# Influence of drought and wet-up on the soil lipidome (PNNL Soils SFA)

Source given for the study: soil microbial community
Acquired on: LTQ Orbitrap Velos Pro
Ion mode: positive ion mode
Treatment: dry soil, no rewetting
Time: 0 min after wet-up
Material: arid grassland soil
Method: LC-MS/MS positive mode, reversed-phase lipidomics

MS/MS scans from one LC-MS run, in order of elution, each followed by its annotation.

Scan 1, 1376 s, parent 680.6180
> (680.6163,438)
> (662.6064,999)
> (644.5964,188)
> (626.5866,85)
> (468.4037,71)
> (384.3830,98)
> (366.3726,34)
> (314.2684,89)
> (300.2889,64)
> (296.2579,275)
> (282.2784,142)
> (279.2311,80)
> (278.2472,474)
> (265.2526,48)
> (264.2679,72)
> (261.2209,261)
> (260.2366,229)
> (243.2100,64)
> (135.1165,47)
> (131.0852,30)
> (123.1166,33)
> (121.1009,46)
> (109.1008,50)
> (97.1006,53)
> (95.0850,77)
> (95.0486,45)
Ion formula C42H82NO5+; adduct and structure open. (p = 0.99).
Peak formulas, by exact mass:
- 95.0486: C6H7O+
- 95.0850: C7H11+
- 97.1006: C7H13+
- 109.1008: C8H13+
- 121.1009: C9H13+
- 135.1165: C10H15+
- 243.2100: C18H27+
- 260.2366: C18H30N+
- 261.2209: C18H29O+
- 264.2679: C18H34N+
- 265.2526: C18H33O+
- 278.2472: C18H32NO+
- 279.2311: C18H31O2+
- 282.2784: C18H36NO+
- 296.2579: C18H34NO2+
- 300.2889: C18H38NO2+
- 314.2684: C18H36NO3+
- 384.3830: C24H50NO2+
- 468.4037: C28H54NO4+
- 626.5866: C42H76NO2+
- 644.5964: C42H78NO3+
- 662.6064: C42H80NO4+
- 680.6163: C42H82NO5+ precursor

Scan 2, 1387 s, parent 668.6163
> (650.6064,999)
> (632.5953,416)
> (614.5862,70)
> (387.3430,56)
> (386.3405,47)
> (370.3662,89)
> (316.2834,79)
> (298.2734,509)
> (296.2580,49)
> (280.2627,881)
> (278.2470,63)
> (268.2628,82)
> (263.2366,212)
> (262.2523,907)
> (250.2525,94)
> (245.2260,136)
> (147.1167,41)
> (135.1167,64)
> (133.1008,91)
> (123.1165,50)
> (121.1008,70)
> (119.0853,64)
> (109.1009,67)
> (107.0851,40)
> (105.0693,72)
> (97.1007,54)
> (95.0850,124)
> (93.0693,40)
Likely formula C41H81NO5 ([M+H]+, ion C41H82NO5+). (p = 1.00).
Peak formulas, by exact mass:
- 95.0850: C7H11+
- 97.1007: C7H13+
- 105.0693: C8H9+
- 107.0851: C8H11+
- 109.1009: C8H13+
- 119.0853: C9H11+
- 121.1008: C9H13+
- 123.1165: C9H15+
- 133.1008: C10H13+
- 135.1167: C10H15+
- 147.1167: C11H15+
- 245.2260: C18H29+
- 250.2525: C17H32N+
- 262.2523: C18H32N+
- 263.2366: C18H31O+
- 268.2628: C17H34NO+
- 278.2470: C18H32NO+
- 280.2627: C18H34NO+
- 296.2580: C18H34NO2+
- 298.2734: C18H36NO2+
- 316.2834: C18H38NO3+
- 370.3662: C23H48NO2+
- 614.5862: C41H76NO2+
- 632.5953: C41H78NO3+
- 650.6064: C41H80NO4+

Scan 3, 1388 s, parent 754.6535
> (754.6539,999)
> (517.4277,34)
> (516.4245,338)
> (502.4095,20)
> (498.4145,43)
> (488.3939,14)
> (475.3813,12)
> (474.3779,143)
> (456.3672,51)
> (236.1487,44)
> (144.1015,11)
[M+H]+ of DGTS 35:0, C45H87NO7 (rule-based lipid annotation).
Peak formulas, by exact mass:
- 236.1487: C10H22NO5+
- 456.3672: C26H50NO5+
- 474.3779: C26H52NO6+
- 488.3939: C27H54NO6+
- 498.4145: C29H56NO5+
- 502.4095: C28H56NO6+
- 516.4245: C29H58NO6+
- 754.6539: C45H88NO7+ precursor

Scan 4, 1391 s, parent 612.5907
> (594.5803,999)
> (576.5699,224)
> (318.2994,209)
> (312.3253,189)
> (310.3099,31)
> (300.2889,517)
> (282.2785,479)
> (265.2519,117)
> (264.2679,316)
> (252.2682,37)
Likely formula C38H77NO4 ([M+H]+, ion C38H78NO4+). Class: Sphingolipids. (p = 1.00).
Peak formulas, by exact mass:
- 264.2679: C18H34N+
- 265.2519: C18H33O+
- 282.2785: C18H36NO+
- 300.2889: C18H38NO2+
- 312.3253: C20H42NO+
- 318.2994: C18H40NO3+
- 576.5699: C38H74NO2+
- 594.5803: C38H76NO3+

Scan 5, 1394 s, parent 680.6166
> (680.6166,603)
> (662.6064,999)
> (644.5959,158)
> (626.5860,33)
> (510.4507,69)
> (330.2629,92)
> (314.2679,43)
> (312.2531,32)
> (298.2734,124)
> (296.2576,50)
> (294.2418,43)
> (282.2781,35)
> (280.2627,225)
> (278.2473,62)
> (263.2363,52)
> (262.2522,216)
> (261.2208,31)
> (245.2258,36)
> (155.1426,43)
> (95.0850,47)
Ion formula C42H82NO5+; adduct and structure open. (p = 1.00).
Peak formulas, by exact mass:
- 95.0850: C7H11+
- 155.1426: C10H19O+
- 262.2522: C18H32N+
- 263.2363: C18H31O+
- 278.2473: C18H32NO+
- 280.2627: C18H34NO+
- 294.2418: C18H32NO2+
- 296.2576: C18H34NO2+
- 298.2734: C18H36NO2+
- 314.2679: C18H36NO3+
- 330.2629: C18H36NO4+
- 510.4507: C31H60NO4+
- 644.5959: C42H78NO3+
- 662.6064: C42H80NO4+
- 680.6166: C42H82NO5+ precursor

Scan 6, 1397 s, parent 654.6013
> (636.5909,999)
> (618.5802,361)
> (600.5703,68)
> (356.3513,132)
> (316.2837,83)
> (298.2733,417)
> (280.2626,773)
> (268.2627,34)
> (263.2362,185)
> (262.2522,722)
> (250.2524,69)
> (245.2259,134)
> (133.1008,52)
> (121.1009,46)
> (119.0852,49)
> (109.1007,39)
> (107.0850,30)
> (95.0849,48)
Likely formula C40H79NO5 ([M+H]+, ion C40H80NO5+). Class: Sphingolipids. (p = 0.97).
Peak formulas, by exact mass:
- 95.0849: C7H11+
- 119.0852: C9H11+
- 121.1009: C9H13+
- 133.1008: C10H13+
- 245.2259: C18H29+
- 250.2524: C17H32N+
- 262.2522: C18H32N+
- 263.2362: C18H31O+
- 280.2626: C18H34NO+
- 298.2733: C18H36NO2+
- 316.2837: C18H38NO3+
- 356.3513: C22H46NO2+
- 600.5703: C40H74NO2+
- 618.5802: C40H76NO3+
- 636.5909: C40H78NO4+

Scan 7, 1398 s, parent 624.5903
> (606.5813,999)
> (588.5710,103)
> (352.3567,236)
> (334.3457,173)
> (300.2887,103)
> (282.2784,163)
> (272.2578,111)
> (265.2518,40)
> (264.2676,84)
Ion formula C39H78NO4+; adduct and structure open. (p = 1.00).
Peak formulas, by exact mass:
- 264.2676: C18H34N+
- 265.2518: C18H33O+
- 272.2578: C16H34NO2+
- 282.2784: C18H36NO+
- 300.2887: C18H38NO2+
- 334.3457: C23H44N+
- 352.3567: C23H46NO+
- 588.5710: C39H74NO2+
- 606.5813: C39H76NO3+

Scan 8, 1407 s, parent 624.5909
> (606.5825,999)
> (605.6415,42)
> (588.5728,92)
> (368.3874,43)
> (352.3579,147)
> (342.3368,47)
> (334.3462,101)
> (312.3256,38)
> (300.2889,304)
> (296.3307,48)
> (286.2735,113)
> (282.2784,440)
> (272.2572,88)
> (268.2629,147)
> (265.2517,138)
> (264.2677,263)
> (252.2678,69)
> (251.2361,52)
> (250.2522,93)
Ion formula C39H78NO4+; adduct and structure open. (p = 1.00).
Peak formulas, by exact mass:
- 250.2522: C17H32N+
- 251.2361: C17H31O+
- 252.2678: C17H34N+
- 264.2677: C18H34N+
- 265.2517: C18H33O+
- 268.2629: C17H34NO+
- 272.2572: C16H34NO2+
- 282.2784: C18H36NO+
- 286.2735: C17H36NO2+
- 296.3307: C20H42N+
- 300.2889: C18H38NO2+
- 334.3462: C23H44N+
- 342.3368: C21H44NO2+
- 352.3579: C23H46NO+
- 368.3874: C24H50NO+
- 588.5728: C39H74NO2+
- 606.5825: C39H76NO3+

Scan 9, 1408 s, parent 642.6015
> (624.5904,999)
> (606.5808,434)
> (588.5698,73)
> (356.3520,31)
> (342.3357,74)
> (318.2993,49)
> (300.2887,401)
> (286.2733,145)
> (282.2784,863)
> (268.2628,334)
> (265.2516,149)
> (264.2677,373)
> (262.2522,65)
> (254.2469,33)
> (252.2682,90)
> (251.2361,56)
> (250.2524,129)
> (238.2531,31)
Lipid Cer 39:0;O4 (C39H79NO5, [M+H]+); chains and positions are not fixed. (p = 0.92).
Peak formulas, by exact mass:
- 250.2524: C17H32N+
- 251.2361: C17H31O+
- 252.2682: C17H34N+
- 262.2522: C18H32N+
- 264.2677: C18H34N+
- 265.2516: C18H33O+
- 268.2628: C17H34NO+
- 282.2784: C18H36NO+
- 286.2733: C17H36NO2+
- 300.2887: C18H38NO2+
- 318.2993: C18H40NO3+
- 342.3357: C21H44NO2+
- 588.5698: C39H74NO2+
- 606.5808: C39H76NO3+
- 624.5904: C39H78NO4+

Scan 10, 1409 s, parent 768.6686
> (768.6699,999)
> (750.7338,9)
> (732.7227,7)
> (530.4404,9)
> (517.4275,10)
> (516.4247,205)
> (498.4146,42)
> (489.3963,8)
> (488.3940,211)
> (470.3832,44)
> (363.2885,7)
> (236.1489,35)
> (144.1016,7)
Fragments are those of a DGTS or DGTA betaine lipid. Mass fits DGTS 36:0, C46H89NO7, as [M+H]+.
Peak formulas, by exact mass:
- 236.1489: C10H22NO5+
- 470.3832: C27H52NO5+
- 488.3940: C27H54NO6+
- 498.4146: C29H56NO5+
- 516.4247: C29H58NO6+
- 530.4404: C30H60NO6+
- 768.6699: C46H90NO7+ precursor

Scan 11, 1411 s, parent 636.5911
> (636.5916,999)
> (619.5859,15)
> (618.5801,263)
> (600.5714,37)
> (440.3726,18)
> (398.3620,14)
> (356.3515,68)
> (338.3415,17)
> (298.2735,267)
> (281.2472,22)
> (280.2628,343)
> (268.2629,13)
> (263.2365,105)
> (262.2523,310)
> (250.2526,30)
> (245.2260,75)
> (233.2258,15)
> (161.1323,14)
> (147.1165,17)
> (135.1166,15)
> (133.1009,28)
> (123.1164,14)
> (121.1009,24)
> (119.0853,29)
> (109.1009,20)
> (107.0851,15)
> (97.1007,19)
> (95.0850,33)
Likely formula C40H77NO4 ([M+H]+, ion C40H78NO4+). Class: Fatty Acyls. (p = 0.92).
Peak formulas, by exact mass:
- 95.0850: C7H11+
- 97.1007: C7H13+
- 107.0851: C8H11+
- 109.1009: C8H13+
- 119.0853: C9H11+
- 121.1009: C9H13+
- 123.1164: C9H15+
- 133.1009: C10H13+
- 135.1166: C10H15+
- 147.1165: C11H15+
- 161.1323: C12H17+
- 233.2258: C17H29+
- 245.2260: C18H29+
- 250.2526: C17H32N+
- 262.2523: C18H32N+
- 263.2365: C18H31O+
- 280.2628: C18H34NO+
- 281.2472: C18H33O2+
- 298.2735: C18H36NO2+
- 338.3415: C22H44NO+
- 356.3515: C22H46NO2+
- 398.3620: C24H48NO3+
- 440.3726: C26H50NO4+
- 600.5714: C40H74NO2+
- 618.5801: C40H76NO3+
- 636.5916: C40H78NO4+ precursor

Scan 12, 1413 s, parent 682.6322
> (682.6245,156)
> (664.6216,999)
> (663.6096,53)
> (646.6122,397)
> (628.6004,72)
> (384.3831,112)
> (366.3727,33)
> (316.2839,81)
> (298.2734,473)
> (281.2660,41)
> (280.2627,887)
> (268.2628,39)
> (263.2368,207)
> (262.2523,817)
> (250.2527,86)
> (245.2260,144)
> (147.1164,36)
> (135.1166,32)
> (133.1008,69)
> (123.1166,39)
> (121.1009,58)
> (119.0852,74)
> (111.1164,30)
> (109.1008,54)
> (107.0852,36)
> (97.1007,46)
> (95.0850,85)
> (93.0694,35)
Likely formula C42H83NO5 ([M+H]+, ion C42H84NO5+). (p = 0.99).
Peak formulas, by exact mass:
- 95.0850: C7H11+
- 97.1007: C7H13+
- 109.1008: C8H13+
- 119.0852: C9H11+
- 121.1009: C9H13+
- 133.1008: C10H13+
- 245.2260: C18H29+
- 250.2527: C17H32N+
- 262.2523: C18H32N+
- 263.2368: C18H31O+
- 280.2627: C18H34NO+
- 298.2734: C18H36NO2+
- 316.2839: C18H38NO3+
- 384.3831: C24H50NO2+
- 628.6004: C42H78NO2+
- 646.6122: C42H80NO3+
- 664.6216: C42H82NO4+
- 682.6245: C42H84NO5+ precursor

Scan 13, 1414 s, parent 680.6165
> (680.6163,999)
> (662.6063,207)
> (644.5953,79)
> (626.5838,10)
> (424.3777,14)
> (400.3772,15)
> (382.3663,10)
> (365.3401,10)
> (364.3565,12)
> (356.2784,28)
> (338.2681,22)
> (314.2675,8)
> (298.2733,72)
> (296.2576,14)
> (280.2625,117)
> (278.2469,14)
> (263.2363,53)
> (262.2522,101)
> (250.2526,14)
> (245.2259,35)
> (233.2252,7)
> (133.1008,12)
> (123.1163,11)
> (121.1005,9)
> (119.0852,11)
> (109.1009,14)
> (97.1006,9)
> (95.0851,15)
Ion formula C42H82NO5+; adduct and structure open. Class: Sphingolipids. (p = 0.99).
Peak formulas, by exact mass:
- 95.0851: C7H11+
- 97.1006: C7H13+
- 109.1009: C8H13+
- 119.0852: C9H11+
- 121.1005: C9H13+
- 123.1163: C9H15+
- 133.1008: C10H13+
- 245.2259: C18H29+
- 250.2526: C17H32N+
- 262.2522: C18H32N+
- 263.2363: C18H31O+
- 278.2469: C18H32NO+
- 280.2625: C18H34NO+
- 296.2576: C18H34NO2+
- 298.2733: C18H36NO2+
- 338.2681: C20H36NO3+
- 356.2784: C20H38NO4+
- 364.3565: C24H46NO+
- 365.3401: C24H45O2+
- 382.3663: C24H48NO2+
- 400.3772: C24H50NO3+
- 424.3777: C26H50NO3+
- 626.5838: C42H76NO2+
- 644.5953: C42H78NO3+
- 662.6063: C42H80NO4+
- 680.6163: C42H82NO5+ precursor

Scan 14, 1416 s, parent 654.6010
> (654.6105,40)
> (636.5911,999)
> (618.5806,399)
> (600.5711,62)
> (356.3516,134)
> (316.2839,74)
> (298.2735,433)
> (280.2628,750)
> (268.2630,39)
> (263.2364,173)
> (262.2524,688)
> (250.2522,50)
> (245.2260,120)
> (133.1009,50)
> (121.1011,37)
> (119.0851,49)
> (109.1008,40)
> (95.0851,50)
Likely formula C40H79NO5 ([M+H]+, ion C40H80NO5+). Class: Sphingolipids. (p = 0.97).
Peak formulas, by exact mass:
- 95.0851: C7H11+
- 119.0851: C9H11+
- 133.1009: C10H13+
- 245.2260: C18H29+
- 250.2522: C17H32N+
- 262.2524: C18H32N+
- 263.2364: C18H31O+
- 280.2628: C18H34NO+
- 298.2735: C18H36NO2+
- 316.2839: C18H38NO3+
- 356.3516: C22H46NO2+
- 600.5711: C40H74NO2+
- 618.5806: C40H76NO3+
- 636.5911: C40H78NO4+

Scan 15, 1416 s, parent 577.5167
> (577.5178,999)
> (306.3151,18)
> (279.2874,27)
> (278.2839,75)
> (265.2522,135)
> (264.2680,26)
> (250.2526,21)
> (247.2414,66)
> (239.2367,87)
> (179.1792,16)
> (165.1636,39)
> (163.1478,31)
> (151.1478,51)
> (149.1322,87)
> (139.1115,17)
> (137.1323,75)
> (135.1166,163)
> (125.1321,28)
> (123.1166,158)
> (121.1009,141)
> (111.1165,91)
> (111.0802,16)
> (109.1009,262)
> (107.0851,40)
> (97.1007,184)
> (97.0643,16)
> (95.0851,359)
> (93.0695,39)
Ion formula C37H69O4+; adduct and structure open. Class: Glycerolipids. (p = 1.00).
Peak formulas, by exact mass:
- 93.0695: C7H9+
- 95.0851: C7H11+
- 97.0643: C6H9O+
- 97.1007: C7H13+
- 107.0851: C8H11+
- 109.1009: C8H13+
- 111.0802: C7H11O+
- 111.1165: C8H15+
- 121.1009: C9H13+
- 123.1166: C9H15+
- 125.1321: C9H17+
- 135.1166: C10H15+
- 137.1323: C10H17+
- 139.1115: C9H15O+
- 149.1322: C11H17+
- 151.1478: C11H19+
- 163.1478: C12H19+
- 165.1636: C12H21+
- 179.1792: C13H23+
- 239.2367: C16H31O+
- 247.2414: C18H31+
- 265.2522: C18H33O+
- 577.5178: C37H69O4+ precursor

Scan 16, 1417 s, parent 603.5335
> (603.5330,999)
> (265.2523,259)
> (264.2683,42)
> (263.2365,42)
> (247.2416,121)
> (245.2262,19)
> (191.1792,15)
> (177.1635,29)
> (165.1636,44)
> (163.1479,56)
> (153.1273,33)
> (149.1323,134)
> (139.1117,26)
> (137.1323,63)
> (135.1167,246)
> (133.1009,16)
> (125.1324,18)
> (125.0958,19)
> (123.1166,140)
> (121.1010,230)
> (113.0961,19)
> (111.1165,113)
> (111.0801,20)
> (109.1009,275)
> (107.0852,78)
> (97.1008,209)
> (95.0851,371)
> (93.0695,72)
Likely formula C39H72O5 ([M+H-H2O]+, ion C39H71O4+). (p = 0.96).
Peak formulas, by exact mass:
- 93.0695: C7H9+
- 95.0851: C7H11+
- 97.1008: C7H13+
- 107.0852: C8H11+
- 109.1009: C8H13+
- 111.0801: C7H11O+
- 111.1165: C8H15+
- 113.0961: C7H13O+
- 121.1010: C9H13+
- 123.1166: C9H15+
- 125.0958: C8H13O+
- 125.1324: C9H17+
- 133.1009: C10H13+
- 135.1167: C10H15+
- 137.1323: C10H17+
- 139.1117: C9H15O+
- 149.1323: C11H17+
- 153.1273: C10H17O+
- 163.1479: C12H19+
- 165.1636: C12H21+
- 177.1635: C13H21+
- 191.1792: C14H23+
- 245.2262: C18H29+
- 247.2416: C18H31+
- 263.2365: C18H31O+
- 265.2523: C18H33O+
- 603.5330: C39H71O4+ precursor

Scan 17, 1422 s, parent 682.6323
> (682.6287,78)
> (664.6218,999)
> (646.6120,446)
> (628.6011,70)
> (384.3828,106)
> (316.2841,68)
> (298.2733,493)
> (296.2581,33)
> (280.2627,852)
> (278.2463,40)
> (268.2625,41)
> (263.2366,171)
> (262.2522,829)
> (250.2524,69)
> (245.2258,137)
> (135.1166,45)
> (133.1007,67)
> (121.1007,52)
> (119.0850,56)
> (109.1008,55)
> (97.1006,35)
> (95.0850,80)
Likely formula C42H83NO5 ([M+H]+, ion C42H84NO5+). Class: Sphingolipids. (p = 0.99).
Peak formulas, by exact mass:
- 95.0850: C7H11+
- 109.1008: C8H13+
- 119.0850: C9H11+
- 121.1007: C9H13+
- 133.1007: C10H13+
- 135.1166: C10H15+
- 245.2258: C18H29+
- 250.2524: C17H32N+
- 262.2522: C18H32N+
- 263.2366: C18H31O+
- 268.2625: C17H34NO+
- 278.2463: C18H32NO+
- 280.2627: C18H34NO+
- 298.2733: C18H36NO2+
- 316.2841: C18H38NO3+
- 384.3828: C24H50NO2+
- 628.6011: C42H78NO2+
- 646.6120: C42H80NO3+
- 664.6218: C42H82NO4+
- 682.6287: C42H84NO5+ precursor

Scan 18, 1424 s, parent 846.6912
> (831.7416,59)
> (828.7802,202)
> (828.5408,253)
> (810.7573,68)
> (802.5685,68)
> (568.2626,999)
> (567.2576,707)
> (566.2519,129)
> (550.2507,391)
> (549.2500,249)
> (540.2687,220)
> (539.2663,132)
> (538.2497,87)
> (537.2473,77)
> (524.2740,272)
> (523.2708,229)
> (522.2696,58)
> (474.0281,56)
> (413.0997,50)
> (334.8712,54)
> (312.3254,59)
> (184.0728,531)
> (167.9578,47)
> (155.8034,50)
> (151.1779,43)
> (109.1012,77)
[M+H]+ of PC 40:0, C48H96NO8P (rule-based lipid annotation).
Peak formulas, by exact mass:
- 109.1012: C8H13+
- 184.0728: C5H15NO4P+
- 312.3254: C20H42NO+

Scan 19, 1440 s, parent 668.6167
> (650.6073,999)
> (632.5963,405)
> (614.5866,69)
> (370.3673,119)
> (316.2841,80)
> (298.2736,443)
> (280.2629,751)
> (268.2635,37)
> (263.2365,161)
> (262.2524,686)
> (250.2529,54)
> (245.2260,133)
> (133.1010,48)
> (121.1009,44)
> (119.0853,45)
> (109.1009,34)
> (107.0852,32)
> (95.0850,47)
Likely formula C41H81NO5 ([M+H]+, ion C41H82NO5+). (p = 1.00).
Peak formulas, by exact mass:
- 95.0850: C7H11+
- 119.0853: C9H11+
- 121.1009: C9H13+
- 133.1010: C10H13+
- 245.2260: C18H29+
- 250.2529: C17H32N+
- 262.2524: C18H32N+
- 263.2365: C18H31O+
- 280.2629: C18H34NO+
- 298.2736: C18H36NO2+
- 316.2841: C18H38NO3+
- 370.3673: C23H48NO2+
- 614.5866: C41H76NO2+
- 632.5963: C41H78NO3+
- 650.6073: C41H80NO4+

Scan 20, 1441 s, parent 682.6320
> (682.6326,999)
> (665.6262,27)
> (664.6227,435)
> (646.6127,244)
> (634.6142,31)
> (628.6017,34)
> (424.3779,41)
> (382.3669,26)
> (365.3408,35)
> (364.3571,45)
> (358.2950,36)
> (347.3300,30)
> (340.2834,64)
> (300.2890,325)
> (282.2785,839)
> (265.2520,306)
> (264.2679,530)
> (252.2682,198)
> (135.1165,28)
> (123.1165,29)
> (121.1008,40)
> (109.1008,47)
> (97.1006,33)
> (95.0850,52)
Ion formula C42H84NO5+; adduct and structure open. (p = 1.00).
Peak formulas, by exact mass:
- 95.0850: C7H11+
- 109.1008: C8H13+
- 121.1008: C9H13+
- 252.2682: C17H34N+
- 264.2679: C18H34N+
- 265.2520: C18H33O+
- 282.2785: C18H36NO+
- 300.2890: C18H38NO2+
- 340.2834: C20H38NO3+
- 358.2950: C20H40NO4+
- 364.3571: C24H46NO+
- 365.3408: C24H45O2+
- 424.3779: C26H50NO3+
- 628.6017: C42H78NO2+
- 646.6127: C42H80NO3+
- 664.6227: C42H82NO4+
- 682.6326: C42H84NO5+ precursor

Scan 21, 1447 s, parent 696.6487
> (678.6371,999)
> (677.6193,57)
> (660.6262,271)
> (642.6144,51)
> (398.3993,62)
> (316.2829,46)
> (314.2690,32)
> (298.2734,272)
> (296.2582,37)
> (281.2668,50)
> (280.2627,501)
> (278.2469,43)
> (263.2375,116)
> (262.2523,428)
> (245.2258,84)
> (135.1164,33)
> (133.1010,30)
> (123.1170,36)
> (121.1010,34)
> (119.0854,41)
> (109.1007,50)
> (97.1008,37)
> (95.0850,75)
Likely formula C43H85NO5 ([M+H]+, ion C43H86NO5+). (p = 0.98).
Peak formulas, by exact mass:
- 95.0850: C7H11+
- 109.1007: C8H13+
- 119.0854: C9H11+
- 245.2258: C18H29+
- 262.2523: C18H32N+
- 263.2375: C18H31O+
- 278.2469: C18H32NO+
- 280.2627: C18H34NO+
- 298.2734: C18H36NO2+
- 316.2829: C18H38NO3+
- 398.3993: C25H52NO2+
- 642.6144: C43H80NO2+
- 660.6262: C43H82NO3+
- 678.6371: C43H84NO4+

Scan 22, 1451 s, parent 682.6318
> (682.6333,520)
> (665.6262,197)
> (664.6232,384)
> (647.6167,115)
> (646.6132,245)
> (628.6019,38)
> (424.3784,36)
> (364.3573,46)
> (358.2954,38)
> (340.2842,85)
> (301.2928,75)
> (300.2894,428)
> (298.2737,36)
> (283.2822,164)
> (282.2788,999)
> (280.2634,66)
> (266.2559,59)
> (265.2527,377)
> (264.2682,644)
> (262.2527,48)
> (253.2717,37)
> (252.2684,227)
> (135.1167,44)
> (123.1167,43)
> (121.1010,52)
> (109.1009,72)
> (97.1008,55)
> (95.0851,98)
Ion formula C42H84NO5+; adduct and structure open. Class: Sphingolipids. (p = 1.00).
Peak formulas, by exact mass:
- 95.0851: C7H11+
- 97.1008: C7H13+
- 109.1009: C8H13+
- 121.1010: C9H13+
- 123.1167: C9H15+
- 135.1167: C10H15+
- 252.2684: C17H34N+
- 262.2527: C18H32N+
- 264.2682: C18H34N+
- 265.2527: C18H33O+
- 280.2634: C18H34NO+
- 282.2788: C18H36NO+
- 300.2894: C18H38NO2+
- 340.2842: C20H38NO3+
- 364.3573: C24H46NO+
- 646.6132: C42H80NO3+
- 664.6232: C42H82NO4+
- 682.6333: C42H84NO5+ precursor
